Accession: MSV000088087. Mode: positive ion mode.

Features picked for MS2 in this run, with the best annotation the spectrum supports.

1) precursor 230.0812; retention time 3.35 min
156.0809 <323> "C11H10N+ (loss of C2H2O3)"
157.0650 <148>
184.0762 <799> "C12H10NO+ (loss of CH2O2)"
212.0709 <6430> "C13H10NO2+ (loss of H2O)"
213.0743 <956>
230.0813 <9999> "C13H12NO3+ (precursor)"
Call: Likely formula C13H11NO3 ([M+H]+, ion C13H12NO3+).

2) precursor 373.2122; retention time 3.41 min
90.9767 <380>
106.0289 <1227> "C6H4NO+"
124.0396 <1677> "C6H6NO2+"
333.0632 <273>
337.1910 <9999> "C21H25N2O2+ (loss of 2 H2O)"
337.2122 <232>
338.1942 <2232>
355.2015 <3884> "C21H27N2O3+ (loss of H2O)"
356.2050 <880>
373.2123 <1847> "C21H29N2O4+ (precursor)"
Call: Best ion formula, uncertain: C21H29N2O4+.

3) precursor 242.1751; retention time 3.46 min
81.0700 <3047> "C6H9+"
90.9767 <1948>
93.0700 <2071> "C7H9+"
94.0974 <1560>
95.0856 <5151> "C7H11+"
107.9669 <4953>
123.0807 <2856> "C8H11O+"
133.1015 <2783> "C10H13+"
135.1172 <2135> "C10H15+"
159.9694 <2893>
161.1325 <9999> "C12H17+ (loss of CH7NO3)"
166.2123 <1538>
167.1066 <1633> "C10H15O2+ (loss of C3H9NO)"
169.0859 <3293> "C9H13O3+ (loss of C4H11N)"
171.1171 <2815> "C13H15+ (loss of H9NO3)"
179.1433 <5371> "C12H19O+ (loss of CH5NO2)"
189.1278 <4743> "C13H17O+ (loss of 2 H2O + NH3)"
207.1383 <4655> "C13H19O2+ (loss of H2O + NH3)"
215.9673 <1647>
225.1487 <3635> "C13H21O3+ (loss of NH3)"
226.1799 <3203>
242.1750 <4931> "C13H24NO3+ (precursor)"
Call: The ion is C13H24NO3+.

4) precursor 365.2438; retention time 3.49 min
59.0496 <1284> "C3H7O+"
80.9480 <232>
83.0856 <291>
87.0841 <238>
89.9166 <310>
90.9767 <889>
109.1014 <314>
130.0643 <255>
136.0399 <488> "C7H6NO2+"
166.0497 <555> "C8H8NO3+"
178.0500 <356>
190.0501 <1025> "C10H8NO3+"
226.8500 <250>
302.2118 <1507> "C19H28NO2+ (loss of CH5NO2)"
312.1962 <892> "C20H26NO2+ (loss of 2 H2O + NH3)"
329.2233 <536> "C20H29N2O2+ (loss of 2 H2O)"
330.2065 <9999> "C20H28NO3+ (loss of H2O + NH3)"
331.2097 <2676>
347.2336 <435> "C20H31N2O3+ (loss of H2O)"
348.2168 <1575> "C20H30NO4+ (loss of NH3)"
349.2198 <397>
365.2433 <2534> "C20H33N2O4+ (precursor)"
Call: Likely formula C20H32N2O4 ([M+H]+, ion C20H33N2O4+).

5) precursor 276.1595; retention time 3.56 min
86.0965 <1806> "C5H12N+"
91.8871 <210>
91.8896 <298>
95.0855 <182> "C7H11+"
112.0758 <640> "C6H10NO+"
115.0752 <219> "C6H11O2+"
123.0442 <2455> "C7H7O2+"
128.1072 <377> "C7H14NO+"
138.0917 <676> "C8H12NO+"
149.0600 <437> "C9H9O2+"
153.1152 <236>
154.1227 <477> "C9H16NO+"
166.1591 <217>
175.8337 <175>
212.1647 <2313>
213.1684 <318>
226.1193 <175>
257.0916 <380>
258.0959 <443>
270.1149 <189>
271.2761 <193>
276.1594 <9999> "C16H22NO3+ (precursor)"
Call: Likely formula C16H21NO3 ([M+H]+, ion C16H22NO3+).
Structure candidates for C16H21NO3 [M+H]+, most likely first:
  O=C(C=CCCc1ccc(O)c(O)c1)N1CCCCC1 (in silico): 0.21
  not listed: 0.79

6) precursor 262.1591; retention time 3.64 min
70.0654 <2583> "C4H8N+"
80.9479 <531>
90.9767 <827>
91.0542 <222>
91.8888 <253>
115.0543 <771> "C9H7+"
117.0699 <200>
149.0234 <241>
153.0701 <494> "C12H9+"
191.0859 <2856> "C15H11+ (loss of C4H9N)"
192.0893 <493>
203.0860 <456> "C16H11+ (loss of C3H9N)"
205.1016 <1326> "C16H13+ (loss of C3H7N)"
206.1049 <299>
215.0853 <1394>
216.0935 <4875> "C17H12+•"
217.0969 <1137>
229.1013 <778>
231.1168 <7909> "C18H15+ (loss of CH5N)"
232.1203 <1636>
233.1328 <217>
262.1590 <9999> "C19H20N+ (precursor)"
Call: The ion is C19H20N+.

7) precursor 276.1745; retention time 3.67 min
58.0656 <2500> "C3H8N+"
84.0809 <1871> "C5H10N+"
105.0700 <160> "C8H9+"
115.0543 <321> "C9H7+"
117.0700 <322> "C9H9+"
129.0184 <258>
133.0496 <349>
153.0700 <256> "C12H9+"
155.0855 <156> "C12H11+"
157.0496 <2417>
191.0858 <1088> "C15H11+ (loss of C5H11N)"
192.0891 <224>
203.0861 <217> "C16H11+ (loss of C4H11N)"
205.1015 <978> "C16H13+ (loss of C4H9N)"
215.0853 <488>
216.0936 <2724> "C17H12+•"
217.0969 <503>
229.1016 <432>
231.1169 <3252> "C18H15+ (loss of C2H7N)"
232.1202 <767>
233.1328 <200> "C18H17+ (loss of C2H5N)"
276.1747 <9999> "C20H22N+ (precursor)"
Call: Likely formula C20H21N ([M+H]+, ion C20H22N+).
Structure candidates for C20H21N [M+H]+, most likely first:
  cyclobenzaprine, CN(C)CCC=C1c2ccccc2C=Cc2ccccc21: 0.45
  CN(C)CCC=C1C=c2ccccc2=Cc2ccccc21: 0.06
  not listed: 0.49

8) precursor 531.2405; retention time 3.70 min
59.0246 <188>
59.0263 <431>
193.0654 <2522>
194.0686 <340>
211.0757 <2763>
212.0789 <302>
262.1216 <519> "C11H13FN7+"
263.1295 <773>
275.1291 <489>
291.1238 <828>
292.1309 <322> "C15H14N7+"
303.1606 <2585>
304.1636 <446>
321.1712 <1241>
455.1867 <6083> "C20H21F2N10O+ (loss of C3H8O2)"
456.1898 <2230>
457.1941 <198>
473.1972 <1826> "C20H23F2N10O2+ (loss of C3H6O)"
474.2003 <677>
513.2291 <994> "C23H27F2N10O2+ (loss of H2O)"
514.2334 <386>
531.2404 <9999> "C23H29F2N10O3+ (precursor)"
Call: Ion C23H29F2N10O3+; neutral C23H28F2N10O3, RDBE 14; structure open.

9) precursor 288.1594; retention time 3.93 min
90.9766 <788>
226.1800 <248>
270.1488 <9999> "C17H20NO2+ (loss of H2O)"
271.1523 <2036>
288.1593 <5058> "C17H22NO3+ (precursor)"
Call: Likely formula C17H21NO3 ([M+H]+, ion C17H22NO3+).
Structure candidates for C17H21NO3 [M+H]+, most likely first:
  Ritodrine, CC(NCCc1ccc(O)cc1)C(O)c1ccc(O)cc1: 0.31
  not listed: 0.69

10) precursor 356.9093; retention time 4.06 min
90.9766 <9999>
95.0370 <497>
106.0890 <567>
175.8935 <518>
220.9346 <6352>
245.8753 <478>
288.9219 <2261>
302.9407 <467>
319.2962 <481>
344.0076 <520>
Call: No confident match or formula.

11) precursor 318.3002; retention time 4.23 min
65.0780 <253>
70.0655 <285> "C4H8N+"
80.9480 <323>
81.0700 <314> "C6H9+"
88.0757 <921> "C4H10NO+"
90.9767 <259>
95.0855 <555> "C7H11+"
97.0649 <420> "C6H9O+"
97.1013 <266> "C7H13+"
102.0914 <776> "C5H12NO+"
105.0698 <274> "C8H9+"
107.0857 <250> "C8H11+"
133.1014 <330> "C10H13+"
145.1014 <247>
250.1780 <359>
256.2636 <3759> "C16H34NO+ (loss of C2H6O2)"
257.2674 <347>
277.1417 <273>
300.2904 <381> "C18H38NO2+ (loss of H2O)"
301.2159 <790>
307.2125 <257>
318.3004 <9999> "C18H40NO3+ (precursor)"
Call: The ion is C18H40NO3+.

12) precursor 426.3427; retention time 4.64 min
57.0341 <820> "C3H5O+"
59.0496 <9999> "C3H7O+"
60.0530 <329>
71.0861 <207>
81.0701 <254>
90.9767 <303>
101.0964 <530> "C6H13O+"
117.0911 <3513> "C6H13O2+"
118.0947 <357>
159.1383 <282>
175.1334 <1009> "C9H19O3+"
233.1750 <514> "C12H25O4+"
285.2424 <566>
402.9366 <207>
409.3164 <411> "C21H45O7+ (loss of NH3)"
Call: Likely formula C21H44O7 ([M+NH4]+, ion C21H48NO7+).
Structure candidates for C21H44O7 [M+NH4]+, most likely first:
  CC(O)COC(C)COC(C)COC(C)COC(C)COC(C)COC(C)C (in silico): 0.13
  CC(C)OC(C)COC(C)COC(C)COC(C)COC(C)COC(C)CO: 0.09
  CCCOC(C)COC(C)COC(C)COC(C)COC(C)COC(C)CO (in silico): 0.03
  not listed: 0.75

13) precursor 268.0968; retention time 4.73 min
60.0448 <223> "C2H6NO+"
69.0702 <186>
81.0700 <251> "C6H9+"
83.0856 <250>
90.9766 <361>
91.0542 <1225> "C7H7+"
95.0855 <187>
97.1013 <247>
107.0854 <199>
109.1013 <460>
123.1171 <208>
130.0653 <209> "C9H8N+"
132.9875 <166>
135.1173 <145>
184.0997 <221>
194.0972 <638> "C14H12N+ (loss of C2H2O3)"
206.0966 <325> "C15H12N+ (loss of CH2O3)"
222.0915 <827> "C15H12NO+ (loss of CH2O2)"
226.2529 <303>
250.0862 <4304> "C16H12NO2+ (loss of H2O)"
251.0899 <1017>
268.0968 <9999> "C16H14NO3+ (precursor)"
Call: The ion is C16H14NO3+.

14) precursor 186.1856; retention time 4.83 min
55.9349 <380>
70.0654 <423> "C4H8N+"
71.0858 <1094> "C5H11+"
72.0810 <895> "C4H10N+"
81.0701 <452> "C6H9+"
84.9598 <1139>
88.0758 <472> "C4H10NO+ (loss of C7H14)"
98.0965 <508> "C6H12N+ (loss of C5H12O)"
100.1120 <392> "C6H14N+ (loss of C5H10O)"
109.0648 <542>
111.0806 <379>
115.1232 <398>
116.1072 <4826> "C6H14NO+ (loss of C5H10)"
116.9518 <1152>
117.9598 <459>
118.9677 <861>
119.9754 <1406>
125.0963 <342>
134.9625 <440>
163.9403 <417>
163.9651 <512>
186.1856 <9999> "C11H24NO+ (precursor)"
Call: Likely formula C11H23NO ([M+H]+, ion C11H24NO+).
Structure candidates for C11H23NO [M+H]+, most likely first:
  N-isopentyl-4-methylpentanamide, CC(C)CCNC(=O)CCC(C)C: 0.06
  CCC(C)CNC(=O)C(C)C(C)C (in silico): 0.06
  not listed: 0.88

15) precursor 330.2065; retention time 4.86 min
67.0546 <422> "C5H7+"
71.0859 <286>
80.9480 <392>
81.0700 <289>
90.9766 <626>
95.0857 <213>
105.0700 <200>
109.1013 <323>
119.0857 <211>
121.1012 <293>
123.0810 <341>
125.0964 <209>
135.1170 <260>
139.1119 <212>
220.9348 <320>
277.2159 <354>
295.2273 <437>
312.1958 <9999> "C20H26NO2+ (loss of H2O)"
313.1995 <2217>
330.2061 <4221> "C20H28NO3+ (precursor)"
Call: Likely formula C20H27NO3 ([M+H]+, ion C20H28NO3+).
Structure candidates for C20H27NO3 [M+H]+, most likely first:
  Hetisine, C=C1CC23CC4C5C6(C)CC(O)CC57C(C2C(O)C1C(O)C37)N4C6: 0.23
  not listed: 0.77

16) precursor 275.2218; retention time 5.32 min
55.0548 <733> "C4H7+"
57.0341 <851> "C3H5O+"
57.0704 <9999> "C4H9+"
67.0546 <1409> "C5H7+"
71.0858 <5795> "C5H11+"
81.0701 <2209> "C6H9+"
83.0857 <2489> "C6H11+"
85.1014 <3552> "C6H13+"
89.0598 <1027>
90.9767 <2077>
91.8890 <1149>
95.0855 <8070> "C7H11+"
96.0891 <970>
97.1012 <1256> "C7H13+"
109.1014 <3969> "C8H13+"
110.1050 <771>
123.1172 <1214> "C9H15+"
137.0600 <1083>
183.1748 <4257> "C12H23O+ (loss of C3H8O3)"
201.1854 <967> "C12H25O2+ (loss of C3H6O2)"
257.2109 <6215> "C15H29O3+ (loss of H2O)"
258.2148 <1384>
Call: Lipid MG 12:0 (C15H30O4, [M+H]+); chains and positions are not fixed.

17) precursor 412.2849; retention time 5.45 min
81.0700 <306> "C6H9+"
90.9767 <358>
109.1013 <191> "C8H13+"
111.9444 <181>
140.0690 <257>
162.9986 <197>
310.8462 <241>
394.2740 <4609> "C26H36NO2+ (loss of H2O)"
395.2790 <1089>
412.2848 <9999> "C26H38NO3+ (precursor)"
Call: The ion is C26H38NO3+. Another ion of the same compound would help confirm this.

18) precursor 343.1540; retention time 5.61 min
80.9481 <319>
81.0701 <234>
90.9769 <446>
91.8896 <319>
105.0336 <5688> "C7H5O+"
106.0370 <413>
133.0863 <453>
163.0754 <9999> "C10H11O2+"
164.0790 <1182>
297.3582 <234>
Call: The ion is C20H23O5+. Class: Benzene and substituted derivatives.

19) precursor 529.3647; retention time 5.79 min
81.0701 <2888> "C6H9+"
91.8886 <1952>
95.0856 <2671> "C7H11+"
107.0856 <2292> "C8H11+"
109.1013 <3132> "C8H13+"
121.1013 <3335> "C9H13+"
133.1015 <1885> "C10H13+"
135.1171 <4716> "C10H15+"
136.0399 <1976> "C7H6NO2+"
149.1326 <3877> "C11H17+"
154.0499 <3029> "C7H8NO3+"
159.1170 <2793> "C12H15+"
163.1481 <2705> "C12H19+"
177.1276 <3130> "C12H17O+"
177.1639 <1794> "C13H21+"
203.1799 <1898> "C15H23+"
236.0918 <1903> "C12H14NO4+"
323.2735 <6298> "C24H35+"
341.2840 <6054> "C24H37O+"
342.2870 <1909>
494.3266 <9999> "C31H44NO4+ (loss of H2O + NH3)"
495.3290 <3784>
Call: Likely formula C31H45NO5 ([M+NH4]+, ion C31H49N2O5+).
Structure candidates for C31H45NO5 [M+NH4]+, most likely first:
  CC(CCC(=O)Nc1ccc(O)c(C(=O)O)c1)C1CCC2C3CCC4CC(O)CCC4(C)C3CCC12C (in silico): 0.15
  CC(CCC(=O)Nc1ccc(O)c(C(=O)O)c1)C1CCC2C3C(O)CC4CCCCC4(C)C3CCC12C: 0.06
  not listed: 0.79

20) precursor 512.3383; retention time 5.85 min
81.0700 <7529> "C6H9+"
93.0699 <4519> "C7H9+"
95.0856 <7597> "C7H11+"
107.0856 <6323> "C8H11+"
109.1013 <6357> "C8H13+"
121.1014 <8202> "C9H13+"
133.1016 <3647> "C10H13+"
135.1171 <9999> "C10H15+"
136.0397 <5102> "C7H6NO2+"
147.1170 <4157> "C11H15+"
149.1327 <7450> "C11H17+"
154.0500 <6205> "C7H8NO3+"
159.1169 <4372> "C12H15+"
161.1326 <4216> "C12H17+"
163.1481 <5205> "C12H19+"
177.1276 <6816> "C12H17O+"
189.1641 <3403> "C14H21+"
218.0812 <3071> "C12H12NO3+"
236.0916 <5605> "C12H14NO4+"
323.2734 <8627> "C24H35+"
341.2836 <8412> "C24H37O+"
494.3266 <8983> "C31H44NO4+ (loss of H2O)"
Call: Likely formula C31H45NO5 ([M+H]+, ion C31H46NO5+).
Structure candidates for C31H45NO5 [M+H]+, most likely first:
  CC(CCC(=O)Nc1ccc(O)c(C(=O)O)c1)C1CCC2C3CCC4CC(O)CCC4(C)C3CCC12C (in silico): 0.20
  CC(CCC(=O)Nc1ccc(O)c(C(=O)O)c1)C1CCC2C3C(O)CC4CCCCC4(C)C3CCC12C: 0.05
  not listed: 0.75
